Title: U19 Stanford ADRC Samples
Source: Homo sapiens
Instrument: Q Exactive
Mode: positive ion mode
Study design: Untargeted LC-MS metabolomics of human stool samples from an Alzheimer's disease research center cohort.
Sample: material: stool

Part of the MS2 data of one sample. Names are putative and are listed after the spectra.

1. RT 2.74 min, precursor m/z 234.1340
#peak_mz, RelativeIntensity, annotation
89.0598, 524, C4H9O2+
101.0598, 378, 
111.0442, 1981, C6H7O2+
111.0806, 416, C7H11O+
129.0549, 571, C6H9O3+
155.0705, 2974, C8H11O3+ (loss of C2H9NO2)
173.0811, 3962, C8H13O4+ (loss of C2H7NO)
199.0967, 654, C10H15O4+ (loss of H2O + NH3)
217.1073, 10000, C10H17O5+ (loss of NH3)
218.1109, 993, 
2. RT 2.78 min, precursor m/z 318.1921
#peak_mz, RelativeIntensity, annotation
93.0699, 1348, C7H9+
99.0442, 3813, C5H7O2+
101.0599, 1664, C5H9O2+
121.1014, 2849, C9H13+
183.1021, 1627, C10H15O3+
225.1125, 1146, C12H17O4+ (loss of C3H11NO2)
247.1330, 1912, C15H19O3+ (loss of H9NO3)
265.1436, 10000, C15H21O4+ (loss of 2 H2O + NH3)
266.1470, 1650, 
283.1542, 2382, C15H23O5+ (loss of H2O + NH3)
3. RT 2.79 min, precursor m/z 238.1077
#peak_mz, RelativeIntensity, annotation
89.0598, 2115, C4H9O2+
99.0441, 1406, C5H7O2+
109.0650, 2213, C7H9O+
122.0602, 3699, C7H8NO+
124.0761, 1425, C7H10NO+
150.0917, 2581, C9H12NO+ (loss of C3H4O3)
153.0912, 5107, C9H13O2+ (loss of C3H3NO2)
164.0709, 2102, C9H10NO2+ (loss of C3H6O2)
178.0866, 10000, C10H12NO2+ (loss of C2H4O2)
196.0973, 4541, C10H14NO3+ (loss of C2H2O)
4. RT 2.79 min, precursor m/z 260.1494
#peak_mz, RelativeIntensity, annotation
101.0599, 951, C5H9O2+
161.0962, 1520, C11H13O+ (loss of CH9NO4)
179.1070, 2661, C11H15O2+ (loss of CH7NO3)
183.1020, 3638, C10H15O3+ (loss of C2H7NO2)
189.0914, 1021, C12H13O2+ (loss of H9NO3)
207.1020, 10000, C12H15O3+ (loss of 2 H2O + NH3)
208.1054, 1268, 
225.1124, 2001, C12H17O4+ (loss of H2O + NH3)
243.1230, 7300, C12H19O5+ (loss of NH3)
244.1261, 954, 
5. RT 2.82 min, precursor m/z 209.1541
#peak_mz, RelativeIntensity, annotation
71.0495, 3071, C4H7O+
99.0442, 2583, C5H7O2+
99.0806, 2144, C6H11O+
109.1014, 3274, C8H13+
123.0807, 7188, C8H11O+ (loss of C5H10O)
124.0760, 1865, 
133.1015, 2788, C10H13+ (loss of C3H8O2)
151.1120, 10000, C10H15O+ (loss of C3H6O)
191.1434, 1992, C13H19O+ (loss of H2O)
209.1540, 3967, C13H21O2+ (precursor)
6. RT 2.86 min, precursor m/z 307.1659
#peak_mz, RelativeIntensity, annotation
124.0760, 738, C7H10NO+
126.0916, 510, C7H12NO+
136.0761, 995, C8H10NO+
138.0917, 3347, C8H12NO+
150.0552, 528, C8H8NO2+
152.0708, 1780, C8H10NO2+
164.0707, 10000, C9H10NO2+
165.0741, 1094, 
170.0814, 730, C8H12NO3+
182.0816, 2827, C9H12NO3+
7. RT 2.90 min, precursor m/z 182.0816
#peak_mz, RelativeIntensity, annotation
95.0856, 317, 
113.9639, 2705, 
123.0807, 323, 
131.9746, 674, 
136.0761, 7427, C8H10NO+ (loss of CH2O2)
137.0794, 666, 
141.9589, 646, 
159.9693, 394, 
164.0707, 10000, C9H10NO2+ (loss of H2O)
165.0741, 980, 
8. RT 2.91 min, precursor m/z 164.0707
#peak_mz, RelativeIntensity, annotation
55.0548, 1095, C4H7+
57.0704, 2150, 
89.0598, 2295, 
107.0705, 449, 
107.0856, 325, 
123.0807, 356, 
131.0495, 443, 
136.0761, 10000, C8H10NO+ (loss of CO)
137.0794, 1035, 
164.0707, 2966, C9H10NO2+ (precursor)

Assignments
1 (234.1340): Composition C10H20NO5+; not identified further.
2 (318.1921): Ion C15H28NO6+, likely [M+NH4]+ of C15H24O6; structure open.
3 (238.1077): Ion C12H16NO4+, likely [M+H]+ of C12H15NO4; structure open.
Candidates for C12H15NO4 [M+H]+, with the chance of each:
CC(=O)Nc1cc(CC(C)C(=O)O)ccc1O (in silico): 0.13
not listed: 0.87
4 (260.1494): Ion C12H22NO5+, likely [M+NH4]+ of C12H18O5; structure open.
5 (209.1541): Composition C13H21O2+; not identified further.
6 (307.1659): Composition C16H23N2O4+; not identified further.
7 (182.0816): Ion C9H12NO3+, likely [M+H]+ of C9H11NO3; structure open.
8 (164.0707): Composition C9H10NO2+; not identified further.
